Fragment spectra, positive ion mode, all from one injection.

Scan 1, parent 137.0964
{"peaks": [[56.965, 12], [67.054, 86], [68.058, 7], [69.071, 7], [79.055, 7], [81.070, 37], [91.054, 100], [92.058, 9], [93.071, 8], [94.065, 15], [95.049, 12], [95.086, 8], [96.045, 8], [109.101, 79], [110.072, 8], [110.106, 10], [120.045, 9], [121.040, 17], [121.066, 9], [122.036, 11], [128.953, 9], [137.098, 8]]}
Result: Composition C9H13O+; not identified further. (p = 1.00). Eluted at 2.8 min.
Peak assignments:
  m/z 67.054 C5H7+ (loss of C4H6O)
  m/z 69.071 C5H9+ (loss of C4H4O)
  m/z 79.055 C6H7+ (loss of C3H6O)
  m/z 81.070 C6H9+ (loss of C3H4O)
  m/z 91.054 C7H7+ (loss of C2H6O)
  m/z 93.071 C7H9+ (loss of C2H4O)
  m/z 95.049 C6H7O+ (loss of C3H6)
  m/z 95.086 C7H11+ (loss of C2H2O)
  m/z 109.101 C8H13+ (loss of CO)
  m/z 137.098 C9H13O+ (precursor)

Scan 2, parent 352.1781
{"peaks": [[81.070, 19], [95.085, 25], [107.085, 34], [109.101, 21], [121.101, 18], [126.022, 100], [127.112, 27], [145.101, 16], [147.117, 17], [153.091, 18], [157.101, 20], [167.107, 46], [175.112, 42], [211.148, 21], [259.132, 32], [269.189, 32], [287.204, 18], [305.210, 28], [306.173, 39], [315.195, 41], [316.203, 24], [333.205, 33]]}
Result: Likely formula C15H29NO6S ([M+H]+, ion C15H30NO6S+). (p = 0.96). Eluted at 3.2 min.
Structure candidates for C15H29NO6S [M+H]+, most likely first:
  O=C(O)CCCCCCCCCCCC(=O)NCCS(=O)(=O)O (in silico), p=15%
  other, p=85%
Peak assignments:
  m/z 81.070 C6H9+
  m/z 95.085 C7H11+
  m/z 107.085 C8H11+
  m/z 109.101 C8H13+
  m/z 121.101 C9H13+
  m/z 126.022 C2H8NO3S+
  m/z 127.112 C8H15O+
  m/z 145.101 C11H13+
  m/z 147.117 C11H15+
  m/z 153.091 C9H13O2+ (loss of C6H17NO4S)
  m/z 157.101 C12H13+ (loss of C3H17NO6S)
  m/z 167.107 C10H15O2+ (loss of C5H15NO4S)
  m/z 175.112 C12H15O+ (loss of C3H15NO5S)
  m/z 306.173 C14H28NO4S+ (loss of CH2O2)

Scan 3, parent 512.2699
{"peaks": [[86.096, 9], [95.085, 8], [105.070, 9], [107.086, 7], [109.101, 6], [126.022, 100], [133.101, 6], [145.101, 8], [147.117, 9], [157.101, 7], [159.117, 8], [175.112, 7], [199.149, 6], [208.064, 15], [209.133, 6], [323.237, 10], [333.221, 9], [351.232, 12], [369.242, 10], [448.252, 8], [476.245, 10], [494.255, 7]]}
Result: Level 3: related to the [M+H-2H2O]+ ion of (((3a,4b,7a)-3,4,7-trihydroxy-24-oxocholan-24-yl)amino)ethanesulfonic acid, CC(CCC(=O)NCCS(=O)(=O)O)C1CCC2C3C(O)CC4C(O)C(O)CCC4(C)C3CCC12C, with +O2 (+31.9898 Da). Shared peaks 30, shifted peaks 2. Ion formula C26H42NO7S+. The formula is firmer than the structure. Eluted at 3.4 min.
Peak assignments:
  m/z 95.085 C7H11+
  m/z 105.070 C8H9+
  m/z 107.086 C8H11+
  m/z 109.101 C8H13+
  m/z 126.022 C2H8NO3S+
  m/z 133.101 C10H13+
  m/z 145.101 C11H13+
  m/z 147.117 C11H15+
  m/z 157.101 C12H13+
  m/z 159.117 C12H15+
  m/z 175.112 C12H15O+
  m/z 199.149 C15H19+
  m/z 208.064 C7H14NO4S+
  m/z 209.133 C16H17+
  m/z 351.232 C24H31O2+ (loss of C2H11NO5S)
  m/z 369.242 C24H33O3+ (loss of C2H9NO4S)

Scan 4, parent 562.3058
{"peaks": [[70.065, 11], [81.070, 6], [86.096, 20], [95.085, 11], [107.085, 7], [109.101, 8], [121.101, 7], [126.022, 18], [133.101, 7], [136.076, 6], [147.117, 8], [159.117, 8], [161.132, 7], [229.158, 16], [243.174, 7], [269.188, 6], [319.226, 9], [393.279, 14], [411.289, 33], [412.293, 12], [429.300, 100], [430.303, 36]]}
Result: Composition C27H48NO9S+; not identified further. Class: Steroids and steroid derivatives. (p = 0.92). Eluted at 3.8 min.
Peak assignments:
  m/z 81.070 C6H9+
  m/z 95.085 C7H11+
  m/z 107.085 C8H11+
  m/z 109.101 C8H13+
  m/z 121.101 C9H13+
  m/z 133.101 C10H13+
  m/z 147.117 C11H15+
  m/z 159.117 C12H15+
  m/z 161.132 C12H17+
  m/z 229.158 C16H21O+
  m/z 243.174 C17H23O+
  m/z 269.188 C19H25O+
  m/z 319.226 C20H31O3+
  m/z 393.279 C24H41O2S+ (loss of C3H7NO7)
  m/z 429.300 C24H45O4S+ (loss of C3H3NO5)

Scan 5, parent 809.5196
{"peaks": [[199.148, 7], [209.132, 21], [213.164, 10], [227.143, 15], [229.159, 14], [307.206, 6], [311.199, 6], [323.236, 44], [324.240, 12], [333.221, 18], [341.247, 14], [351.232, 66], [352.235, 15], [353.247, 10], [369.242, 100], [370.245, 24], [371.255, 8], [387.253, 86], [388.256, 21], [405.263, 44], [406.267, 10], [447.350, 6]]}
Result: Composition C48H73O10+; not identified further. Class: Steroids and steroid derivatives. (p = 0.98). Eluted at 3.9 min.
Peak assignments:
  m/z 199.148 C15H19+
  m/z 209.132 C16H17+
  m/z 213.164 C16H21+
  m/z 227.143 C16H19O+
  m/z 229.159 C16H21O+
  m/z 307.206 C22H27O+
  m/z 311.199 C21H27O2+
  m/z 323.236 C23H31O+
  m/z 333.221 C24H29O+
  m/z 341.247 C23H33O2+
  m/z 351.232 C24H31O2+
  m/z 353.247 C24H33O2+
  m/z 369.242 C24H33O3+
  m/z 371.255 C24H35O3+
  m/z 387.253 C24H35O4+
  m/z 405.263 C24H37O5+
  m/z 447.350 C28H47O4+

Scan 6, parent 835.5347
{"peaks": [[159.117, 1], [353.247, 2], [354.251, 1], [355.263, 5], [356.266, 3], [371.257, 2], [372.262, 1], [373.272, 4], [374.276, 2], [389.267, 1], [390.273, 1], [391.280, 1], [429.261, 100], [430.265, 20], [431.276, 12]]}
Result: Tentative composition C48H76NaO10+. Class: Steroids and steroid derivatives. (p = 0.85). Eluted at 4.1 min.

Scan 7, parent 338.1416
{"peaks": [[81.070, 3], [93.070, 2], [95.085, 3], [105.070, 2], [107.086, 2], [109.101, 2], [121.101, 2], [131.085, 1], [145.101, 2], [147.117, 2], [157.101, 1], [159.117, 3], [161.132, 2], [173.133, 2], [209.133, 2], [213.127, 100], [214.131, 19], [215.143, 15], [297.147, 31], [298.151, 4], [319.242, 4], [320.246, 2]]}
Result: Not annotated. Eluted at 4.2 min.

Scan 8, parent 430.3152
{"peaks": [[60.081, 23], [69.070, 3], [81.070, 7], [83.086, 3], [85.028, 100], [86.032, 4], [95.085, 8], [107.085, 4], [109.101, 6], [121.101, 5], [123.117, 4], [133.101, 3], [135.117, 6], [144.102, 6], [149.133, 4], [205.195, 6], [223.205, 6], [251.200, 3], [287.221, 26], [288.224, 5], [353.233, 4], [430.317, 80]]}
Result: CAR 16:1;O2, C23H43NO6, [M+H]+; acylcarnitine by its class-specific fragments. Eluted at 4.3 min.
Peak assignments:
  m/z 60.081 C3H10N+
  m/z 81.070 C6H9+
  m/z 85.028 C4H5O2+
  m/z 95.085 C7H11+
  m/z 109.101 C8H13+
  m/z 121.101 C9H13+
  m/z 135.117 C10H15+
  m/z 144.102 C7H14NO2+
  m/z 205.195 C15H25+
  m/z 223.205 C15H27O+
  m/z 287.221 C16H31O4+ (loss of C7H13NO2)
  m/z 430.317 C23H44NO6+ (precursor)

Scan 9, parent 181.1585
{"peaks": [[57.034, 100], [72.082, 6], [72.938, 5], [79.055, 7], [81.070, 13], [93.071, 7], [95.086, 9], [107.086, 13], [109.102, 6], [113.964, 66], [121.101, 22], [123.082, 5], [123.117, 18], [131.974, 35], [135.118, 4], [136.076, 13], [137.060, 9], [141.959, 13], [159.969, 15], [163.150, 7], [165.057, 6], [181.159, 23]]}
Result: Composition C12H21O+; not identified further. (p = 1.00). Eluted at 4.4 min.
Peak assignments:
  m/z 57.034 C3H5O+ (loss of C9H16)
  m/z 79.055 C6H7+ (loss of C6H14O)
  m/z 81.070 C6H9+ (loss of C6H12O)
  m/z 93.071 C7H9+ (loss of C5H12O)
  m/z 95.086 C7H11+ (loss of C5H10O)
  m/z 107.086 C8H11+ (loss of C4H10O)
  m/z 109.102 C8H13+ (loss of C4H8O)
  m/z 121.101 C9H13+ (loss of C3H8O)
  m/z 123.082 C8H11O+ (loss of C4H10)
  m/z 123.117 C9H15+ (loss of C3H6O)
  m/z 135.118 C10H15+ (loss of C2H6O)
  m/z 181.159 C12H21O+ (precursor)

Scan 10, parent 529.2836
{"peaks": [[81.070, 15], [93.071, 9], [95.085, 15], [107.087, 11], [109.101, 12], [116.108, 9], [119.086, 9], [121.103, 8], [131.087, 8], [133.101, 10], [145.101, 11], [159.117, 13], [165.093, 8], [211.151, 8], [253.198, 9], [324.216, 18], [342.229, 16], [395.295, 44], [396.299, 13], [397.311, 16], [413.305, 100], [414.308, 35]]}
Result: Composition C27H45O8S+; not identified further. Class: Steroids and steroid derivatives. (p = 0.96). Eluted at 4.5 min.
Peak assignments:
  m/z 81.070 C6H9+
  m/z 93.071 C7H9+
  m/z 95.085 C7H11+
  m/z 107.087 C8H11+
  m/z 109.101 C8H13+
  m/z 119.086 C9H11+
  m/z 133.101 C10H13+
  m/z 145.101 C11H13+
  m/z 159.117 C12H15+
  m/z 165.093 C7H17O2S+
  m/z 211.151 C13H23S+
  m/z 253.198 C16H29S+
  m/z 395.295 C24H43O2S+ (loss of C3H2O6)
  m/z 397.311 C24H45O2S+ (loss of C3O6)
  m/z 413.305 C24H45O3S+ (loss of C3O5)

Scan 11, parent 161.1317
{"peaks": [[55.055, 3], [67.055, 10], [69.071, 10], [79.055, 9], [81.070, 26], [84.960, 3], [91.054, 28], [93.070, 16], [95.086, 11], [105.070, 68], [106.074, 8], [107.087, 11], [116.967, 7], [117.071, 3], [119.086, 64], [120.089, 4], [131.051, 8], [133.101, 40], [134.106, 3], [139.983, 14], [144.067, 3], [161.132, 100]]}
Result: Composition C12H17+; not identified further. (p = 0.99). Eluted at 4.6 min.
Peak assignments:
  m/z 55.055 C4H7+ (loss of C8H10)
  m/z 67.055 C5H7+ (loss of C7H10)
  m/z 69.071 C5H9+ (loss of C7H8)
  m/z 79.055 C6H7+ (loss of C6H10)
  m/z 81.070 C6H9+ (loss of C6H8)
  m/z 91.054 C7H7+ (loss of C5H10)
  m/z 93.070 C7H9+ (loss of C5H8)
  m/z 95.086 C7H11+ (loss of C5H6)
  m/z 105.070 C8H9+ (loss of C4H8)
  m/z 107.087 C8H11+ (loss of C4H6)
  m/z 117.071 C9H9+ (loss of C3H8)
  m/z 119.086 C9H11+ (loss of C3H6)
  m/z 133.101 C10H13+ (loss of C2H4)
  m/z 161.132 C12H17+ (precursor)

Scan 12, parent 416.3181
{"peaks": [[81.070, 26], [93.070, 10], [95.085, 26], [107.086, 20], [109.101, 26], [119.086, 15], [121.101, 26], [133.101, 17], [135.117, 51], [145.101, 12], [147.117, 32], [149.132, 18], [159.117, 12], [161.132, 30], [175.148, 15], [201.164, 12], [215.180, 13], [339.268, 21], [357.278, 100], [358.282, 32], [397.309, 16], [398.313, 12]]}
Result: Composition C26H42NO3+; not identified further. Class: Steroids and steroid derivatives. (p = 0.96). Eluted at 4.8 min.
Peak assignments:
  m/z 81.070 C6H9+
  m/z 93.070 C7H9+
  m/z 95.085 C7H11+
  m/z 107.086 C8H11+
  m/z 109.101 C8H13+
  m/z 119.086 C9H11+
  m/z 121.101 C9H13+
  m/z 133.101 C10H13+
  m/z 135.117 C10H15+
  m/z 145.101 C11H13+
  m/z 147.117 C11H15+
  m/z 149.132 C11H17+
  m/z 159.117 C12H15+
  m/z 161.132 C12H17+
  m/z 175.148 C13H19+
  m/z 201.164 C15H21+
  m/z 215.180 C16H23+
  m/z 339.268 C24H35O+ (loss of C2H7NO2)
  m/z 357.278 C24H37O2+ (loss of C2H5NO)

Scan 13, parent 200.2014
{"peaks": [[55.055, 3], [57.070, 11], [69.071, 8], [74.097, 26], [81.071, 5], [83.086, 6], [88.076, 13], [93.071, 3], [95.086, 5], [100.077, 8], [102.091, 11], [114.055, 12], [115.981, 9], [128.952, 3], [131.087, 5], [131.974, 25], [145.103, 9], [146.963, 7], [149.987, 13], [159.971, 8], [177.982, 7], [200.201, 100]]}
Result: Likely formula C12H25NO ([M+H]+, ion C12H26NO+). (p = 0.97). Eluted at 5.2 min.
Peak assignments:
  m/z 55.055 C4H7+ (loss of C8H19NO)
  m/z 57.070 C4H9+ (loss of C8H17NO)
  m/z 69.071 C5H9+ (loss of C7H17NO)
  m/z 74.097 C4H12N+ (loss of C8H14O)
  m/z 81.071 C6H9+ (loss of C6H17NO)
  m/z 83.086 C6H11+ (loss of C6H15NO)
  m/z 88.076 C4H10NO+ (loss of C8H16)
  m/z 93.071 C7H9+ (loss of C5H17NO)
  m/z 95.086 C7H11+ (loss of C5H15NO)
  m/z 100.077 C5H10NO+ (loss of C7H16)
  m/z 102.091 C5H12NO+ (loss of C7H14)
  m/z 200.201 C12H26NO+ (precursor)

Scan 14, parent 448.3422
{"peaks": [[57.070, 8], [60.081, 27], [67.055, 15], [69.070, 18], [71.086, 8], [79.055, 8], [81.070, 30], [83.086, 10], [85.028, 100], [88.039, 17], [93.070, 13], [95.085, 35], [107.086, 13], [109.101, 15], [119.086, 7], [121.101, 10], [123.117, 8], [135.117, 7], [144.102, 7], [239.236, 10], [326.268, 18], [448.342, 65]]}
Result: Composition C27H46NO4+; not identified further. Class: Fatty Acyls. (p = 1.00). Eluted at 5.2 min.
Peak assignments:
  m/z 57.070 C4H9+
  m/z 60.081 C3H10N+
  m/z 67.055 C5H7+
  m/z 69.070 C5H9+
  m/z 71.086 C5H11+
  m/z 79.055 C6H7+
  m/z 81.070 C6H9+
  m/z 83.086 C6H11+
  m/z 85.028 C4H5O2+
  m/z 88.039 C3H6NO2+
  m/z 93.070 C7H9+
  m/z 95.085 C7H11+
  m/z 107.086 C8H11+
  m/z 109.101 C8H13+
  m/z 119.086 C9H11+
  m/z 121.101 C9H13+
  m/z 123.117 C9H15+
  m/z 135.117 C10H15+
  m/z 144.102 C7H14NO2+
  m/z 239.236 C16H31O+
  m/z 326.268 C19H36NO3+ (loss of C8H10O)
  m/z 448.342 C27H46NO4+ (precursor)

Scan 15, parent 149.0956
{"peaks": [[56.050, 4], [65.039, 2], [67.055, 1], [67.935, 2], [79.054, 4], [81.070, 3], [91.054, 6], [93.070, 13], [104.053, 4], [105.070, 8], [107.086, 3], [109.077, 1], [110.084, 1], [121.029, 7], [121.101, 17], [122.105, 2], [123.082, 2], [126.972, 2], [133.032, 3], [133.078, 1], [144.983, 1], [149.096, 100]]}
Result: Composition C10H13O+; not identified further. (p = 1.00). Eluted at 5.4 min.
Structure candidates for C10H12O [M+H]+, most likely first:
  Mesitaldehyde, Cc1cc(C)c(C=O)c(C)c1, p=9%
  Cuminaldehyde, CC(C)c1ccc(C=O)cc1, p=3%
  2,4,5-trimethylbenzaldehyde, Cc1cc(C)c(C=O)cc1C, p=3%
  other, p=85%
Peak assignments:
  m/z 65.039 C5H5+ (loss of C5H8O)
  m/z 67.055 C5H7+ (loss of C5H6O)
  m/z 79.054 C6H7+ (loss of C4H6O)
  m/z 81.070 C6H9+ (loss of C4H4O)
  m/z 91.054 C7H7+ (loss of C3H6O)
  m/z 93.070 C7H9+ (loss of C3H4O)
  m/z 105.070 C8H9+ (loss of C2H4O)
  m/z 107.086 C8H11+ (loss of C2H2O)
  m/z 121.101 C9H13+ (loss of CO)
  m/z 149.096 C10H13O+ (precursor)

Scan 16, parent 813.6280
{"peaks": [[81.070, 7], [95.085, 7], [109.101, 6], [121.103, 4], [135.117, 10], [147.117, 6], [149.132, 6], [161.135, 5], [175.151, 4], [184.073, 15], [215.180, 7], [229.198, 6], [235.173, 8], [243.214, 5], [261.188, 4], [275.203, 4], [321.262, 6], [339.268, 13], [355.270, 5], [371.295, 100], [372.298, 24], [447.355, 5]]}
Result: Composition C50H85O8+; not identified further. Class: Steroids and steroid derivatives. (p = 1.00). Eluted at 5.4 min.
Structure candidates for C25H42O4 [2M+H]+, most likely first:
  COC(=O)CCC(C)C1CCC2C3CC(O)C4CC(O)CCC4(C)C3CCC12C, p=21%
  COC(=O)CCC(C)C1CCC2C3C(O)CC4CC(O)CCC4(C)C3CCC12C, p=14%
  Methyl Deoxycholate, COC(=O)CCC(C)C1CCC2C3CCC4CC(O)CCC4(C)C3CC(O)C12C, p=4%
  COC(=O)CCC(C)C1CCC2C3CCC4CC(O)CCC4(C)C3C(O)CC12C, p=4%
  COC(=O)CCC(C)C1CCC2C3CCC4(O)CC(O)CCC4(C)C3CCC12C, p=3%
  other, p=54%
Peak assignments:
  m/z 81.070 C6H9+
  m/z 95.085 C7H11+
  m/z 109.101 C8H13+
  m/z 135.117 C10H15+
  m/z 147.117 C11H15+
  m/z 149.132 C11H17+
  m/z 215.180 C16H23+
  m/z 321.262 C17H37O5+
  m/z 339.268 C24H35O+
  m/z 371.295 C25H39O2+

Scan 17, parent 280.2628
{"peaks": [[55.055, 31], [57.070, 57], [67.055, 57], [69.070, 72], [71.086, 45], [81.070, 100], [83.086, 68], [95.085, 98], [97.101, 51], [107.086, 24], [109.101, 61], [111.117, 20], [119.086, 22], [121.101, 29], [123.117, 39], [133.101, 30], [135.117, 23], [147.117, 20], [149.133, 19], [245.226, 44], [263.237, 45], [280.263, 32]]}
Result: Composition C18H34NO+; not identified further. Class: Fatty Acyls. (p = 1.00). Eluted at 5.6 min.
Peak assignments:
  m/z 55.055 C4H7+
  m/z 57.070 C4H9+
  m/z 67.055 C5H7+
  m/z 69.070 C5H9+
  m/z 71.086 C5H11+
  m/z 81.070 C6H9+ (loss of C12H25NO)
  m/z 83.086 C6H11+ (loss of C12H23NO)
  m/z 95.085 C7H11+ (loss of C11H23NO)
  m/z 97.101 C7H13+ (loss of C11H21NO)
  m/z 107.086 C8H11+ (loss of C10H23NO)
  m/z 109.101 C8H13+ (loss of C10H21NO)
  m/z 111.117 C8H15+ (loss of C10H19NO)
  m/z 119.086 C9H11+ (loss of C9H23NO)
  m/z 121.101 C9H13+ (loss of C9H21NO)
  m/z 123.117 C9H15+ (loss of C9H19NO)
  m/z 133.101 C10H13+ (loss of C8H21NO)
  m/z 135.117 C10H15+ (loss of C8H19NO)
  m/z 147.117 C11H15+ (loss of C7H19NO)
  m/z 149.133 C11H17+ (loss of C7H17NO)
  m/z 245.226 C18H29+ (loss of H2O + NH3)
  m/z 263.237 C18H31O+ (loss of NH3)
  m/z 280.263 C18H34NO+ (precursor)

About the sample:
Organism or sample type: Mus musculus
Mass spectrometer: Q-Exactive
Preparation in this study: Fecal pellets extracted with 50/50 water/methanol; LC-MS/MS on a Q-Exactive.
Latitude and longitude as deposited: 32.84 N, 117.26 W
Dose: 8 weeks
Setting: On counter
Genotype: LDLR knockout
Time: collection 13
Cage: 4
Treatment: room air control
Medium: high-fat diet
Material: feces
Extract: 50/50 water/methanol
Title: Mouse Fecal Metabolites
MassIVE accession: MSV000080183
